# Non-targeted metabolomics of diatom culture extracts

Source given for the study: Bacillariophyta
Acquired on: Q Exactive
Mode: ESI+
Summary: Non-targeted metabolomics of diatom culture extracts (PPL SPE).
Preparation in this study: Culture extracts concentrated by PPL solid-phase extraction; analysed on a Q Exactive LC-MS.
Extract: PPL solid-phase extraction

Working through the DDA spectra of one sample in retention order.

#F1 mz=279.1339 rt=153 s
1. 247.1077 [100%] (C13H15N2O3+ (CH4O lost))
2. 279.1339 [83%] (C14H19N2O4+ precursor)
3. 188.0944 [14%] (C11H12N2O+•)
4. 261.1229 [8%] (C14H17N2O3+ (H2O lost))
5. 229.0972 [6%] (C13H13N2O2+ (CH6O2 lost))
6. 261.0865 [3%]
7. 201.1032 [3%]
8. 217.0970 [2%]
What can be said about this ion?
C14H19N2O4+; most likely C14H18N2O4 as [M+H]+. No structure assigned.

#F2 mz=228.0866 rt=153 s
1. 136.0758 [100%] (C8H10NO+ (C2H4O4 lost))
2. 168.0656 [93%] (C8H10NO3+ (C2H4O2 lost))
3. 182.0813 [87%] (C9H12NO3+ (CH2O2 lost))
4. 164.0705 [54%] (C9H10NO2+ (CH2O2 + H2O lost))
5. 228.0862 [45%] (C10H14NO5+ precursor)
6. 210.0762 [38%] (C10H12NO4+ (H2O lost))
7. 192.0653 [13%] (C10H10NO3+ (2 H2O lost))
8. 186.1490 [12%]
9. 150.0548 [12%] (C8H8NO2+ (C2H6O3 lost))
10. 122.0603 [10%] (C7H8NO+)
11. 108.0812 [9%] (C7H10N+)
12. 166.0862 [8%] (C9H12NO2+ (CH2O3 lost))
13. 210.1105 [7%]
14. 108.0448 [7%] (C6H6NO+)
15. 140.0705 [7%] (C7H10NO2+ (C3H4O3 lost))
16. 168.1016 [6%]
17. 148.0756 [5%] (C9H10NO+ (CH4O4 lost))
18. 168.1385 [5%]
19. 98.0606 [4%] (C5H8NO+)
20. 110.0606 [3%]
21. 154.0859 [3%]
22. 210.0401 [3%]
Which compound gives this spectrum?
C10H14NO5+; most likely C10H13NO5 as [M+H]+. No structure assigned.

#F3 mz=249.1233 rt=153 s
1. 249.1234 [100%] (C13H17N2O3+ precursor)
2. 231.1128 [88%] (C13H15N2O2+ (H2O lost))
3. 203.1180 [17%] (C12H15N2O+ (CH2O2 lost))
4. 188.0943 [12%] (C11H12N2O+•)
5. 231.1465 [10%]
6. 216.0894 [7%]
7. 231.0762 [4%]
8. 203.0825 [4%] (C11H11N2O2+ (C2H6O lost))
9. 187.0867 [2%]
10. 205.1335 [2%]
Annotation?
Composition C13H17N2O3+; not identified further.

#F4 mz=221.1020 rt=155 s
1. 103.0395 [100%] (C4H7O3+)
2. 103.0758 [47%] (C5H11O2+)
3. 203.1182 [46%]
4. 87.0447 [32%] (C4H7O2+)
5. 175.1236 [9%]
6. 203.0842 [8%]
7. 164.0945 [7%]
8. 157.0861 [5%] (C8H13O3+ (CH2O2 + H2O lost))
9. 137.0599 [5%] (C8H9O2+ (CH8O4 lost))
10. 163.0865 [5%]
11. 161.0711 [5%]
12. 119.0706 [4%] (C5H11O3+)
13. 93.0704 [4%] (C7H9+)
14. 175.0871 [4%]
15. 95.0860 [4%]
16. 147.0652 [3%]
17. 146.0839 [3%]
18. 99.0445 [3%]
19. 139.0753 [3%]
20. 175.0742 [3%]
21. 97.0654 [3%]
22. 188.0947 [3%]
What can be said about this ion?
Composition C9H17O6+; not identified further.

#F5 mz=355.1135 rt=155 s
1. 274.0713 [100%] (C14H12NO5+ (CH7NO3 lost))
2. 320.0773 [74%] (C15H14NO7+ (H2O + NH3 lost))
3. 276.0868 [49%] (C14H14NO5+ (CH5NO3 lost))
4. 246.0762 [46%] (C13H12NO4+)
5. 302.0664 [26%] (C15H12NO6+ (2 H2O + NH3 lost))
6. 274.1069 [24%]
7. 338.1247 [24%]
8. 292.0819 [16%] (C14H14NO6+ (CH5NO2 lost))
9. 320.1134 [13%]
10. 260.0919 [12%] (C14H14NO4+ (CH5NO4 lost))
11. 302.1030 [12%]
12. 111.0444 [11%] (C6H7O2+)
13. 256.0604 [10%] (C14H10NO4+ (CH9NO4 lost))
14. 308.1131 [10%]
15. 337.1404 [8%]
16. 228.0656 [8%] (C13H10NO3+)
17. 248.0918 [7%] (C13H14NO4+)
18. 338.0868 [7%] (C15H16NO8+ (NH3 lost))
19. 337.1010 [7%]
20. 262.1077 [6%] (C14H16NO4+ (CH3NO4 lost))
21. 246.1123 [6%] (C14H16NO3+)
22. 202.0861 [6%] (C12H12NO2+)
Annotation?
C15H19N2O8+; most likely C15H18N2O8 as [M+H]+. No structure assigned.
